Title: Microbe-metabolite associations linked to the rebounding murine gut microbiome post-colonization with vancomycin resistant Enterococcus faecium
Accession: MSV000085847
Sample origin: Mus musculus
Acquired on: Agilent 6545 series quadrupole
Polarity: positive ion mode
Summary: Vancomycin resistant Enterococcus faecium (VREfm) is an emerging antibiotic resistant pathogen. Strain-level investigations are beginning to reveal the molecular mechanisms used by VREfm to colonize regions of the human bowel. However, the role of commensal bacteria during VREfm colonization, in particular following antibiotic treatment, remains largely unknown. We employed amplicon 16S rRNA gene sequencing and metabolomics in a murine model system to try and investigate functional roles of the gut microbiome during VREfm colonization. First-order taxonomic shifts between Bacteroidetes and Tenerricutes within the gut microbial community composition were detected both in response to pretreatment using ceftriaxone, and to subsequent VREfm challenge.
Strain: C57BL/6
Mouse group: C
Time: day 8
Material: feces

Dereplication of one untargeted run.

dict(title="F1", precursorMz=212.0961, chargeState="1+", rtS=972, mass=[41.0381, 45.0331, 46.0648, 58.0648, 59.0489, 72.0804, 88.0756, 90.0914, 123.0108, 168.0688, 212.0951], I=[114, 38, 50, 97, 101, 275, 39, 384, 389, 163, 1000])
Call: Ion formula C7H18NO4S+; adduct and structure open. Class: Organic sulfonic acids and derivatives. Estimated probability 1.00.
Annotated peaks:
- 41.0381 = C3H5+
- 45.0331 = C2H5O+
- 46.0648 = C2H8N+
- 58.0648 = C3H8N+
- 59.0489 = C3H7O+
- 72.0804 = C4H10N+
- 88.0756 = C4H10NO+
- 90.0914 = C4H12NO+
- 123.0108 = C3H7O3S+
- 168.0688 = C5H14NO3S+
- 212.0951 = precursor

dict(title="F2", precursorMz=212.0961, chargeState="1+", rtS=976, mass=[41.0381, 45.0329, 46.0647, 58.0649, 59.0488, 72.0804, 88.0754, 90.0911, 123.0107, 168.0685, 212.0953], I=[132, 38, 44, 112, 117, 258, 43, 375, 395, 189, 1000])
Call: Ion formula C7H18NO4S+; adduct and structure open. Estimated probability 1.00.
Annotated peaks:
- 41.0381 = C3H5+
- 45.0329 = C2H5O+
- 46.0647 = C2H8N+
- 58.0649 = C3H8N+
- 59.0488 = C3H7O+
- 72.0804 = C4H10N+
- 88.0754 = C4H10NO+
- 90.0911 = C4H12NO+
- 123.0107 = C3H7O3S+
- 168.0685 = C5H14NO3S+
- 212.0953 = precursor

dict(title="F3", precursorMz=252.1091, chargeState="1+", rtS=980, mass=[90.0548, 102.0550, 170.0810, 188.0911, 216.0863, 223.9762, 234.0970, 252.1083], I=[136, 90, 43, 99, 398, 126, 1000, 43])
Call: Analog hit: a known compound | O=CC(NCC(O)CO)C(O)C(O)C(O)CO | [M+H]+ | delta -2.0157 | -H2. 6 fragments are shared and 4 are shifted. Likely C9H17NO7, observed as [M+H]+. The link is tentative.
Annotated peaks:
- 90.0548 = C3H8NO2+
- 102.0550 = C4H8NO2+
- 170.0810 = C8H12NO3+
- 188.0911 = C8H14NO4+
- 216.0863 = C9H14NO5+
- 234.0970 = C9H16NO6+
- 252.1083 = precursor

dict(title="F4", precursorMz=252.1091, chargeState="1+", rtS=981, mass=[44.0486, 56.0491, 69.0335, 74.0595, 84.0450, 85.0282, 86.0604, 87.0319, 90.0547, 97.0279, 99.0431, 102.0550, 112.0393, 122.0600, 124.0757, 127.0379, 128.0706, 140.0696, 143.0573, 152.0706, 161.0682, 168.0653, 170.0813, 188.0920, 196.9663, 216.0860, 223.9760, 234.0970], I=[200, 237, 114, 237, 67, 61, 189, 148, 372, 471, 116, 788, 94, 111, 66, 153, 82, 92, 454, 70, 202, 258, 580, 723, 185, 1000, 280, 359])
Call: C9H18NO7+; most likely C9H17NO7 as [M+H]+. No structure assigned. Estimated probability 0.97.
Annotated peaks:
- 44.0486 = C2H6N+
- 56.0491 = C3H6N+
- 69.0335 = C4H5O+
- 74.0595 = C3H8NO+
- 84.0450 = C4H6NO+
- 85.0282 = C4H5O2+
- 86.0604 = C4H8NO+
- 90.0547 = C3H8NO2+
- 97.0279 = C5H5O2+
- 99.0431 = C5H7O2+
- 102.0550 = C4H8NO2+
- 112.0393 = C5H6NO2+
- 122.0600 = C7H8NO+
- 124.0757 = C7H10NO+
- 127.0379 = C6H7O3+
- 128.0706 = C6H10NO2+
- 140.0696 = C7H10NO2+
- 152.0706 = C8H10NO2+
- 168.0653 = C8H10NO3+
- 170.0813 = C8H12NO3+
- 188.0920 = C8H14NO4+
- 216.0860 = C9H14NO5+
- 234.0970 = C9H16NO6+
Possible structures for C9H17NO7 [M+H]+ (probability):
- N-(1-Deoxy-1-fructosyl)alanine, CC(NCC1(O)OC(CO)C(O)C1O)C(=O)O 0.17
- N-(1-deoxy-fructopyranos-1-yl)-alanine betaine, CC(NCC1(O)OCC(O)C(O)C1O)C(=O)O 0.11
- CC(NCC(=O)C(O)C(O)C(O)CO)C(=O)O 0.06
- CC(NC(C=O)C(O)C(O)C(O)CO)C(=O)O 0.04
- CC(NC1(CO)OCC(O)C(O)C1O)C(=O)O 0.04
- other 0.58

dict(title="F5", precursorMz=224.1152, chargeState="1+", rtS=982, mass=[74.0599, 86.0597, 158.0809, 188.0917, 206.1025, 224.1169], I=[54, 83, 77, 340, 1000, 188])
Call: Formula only (level 4): C9H13N5O2, [M+H]+.
Annotated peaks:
- 74.0599 = C3H8NO+
- 86.0597 = C4H8NO+
- 188.0917 = C9H10N5+
- 206.1025 = C9H12N5O+
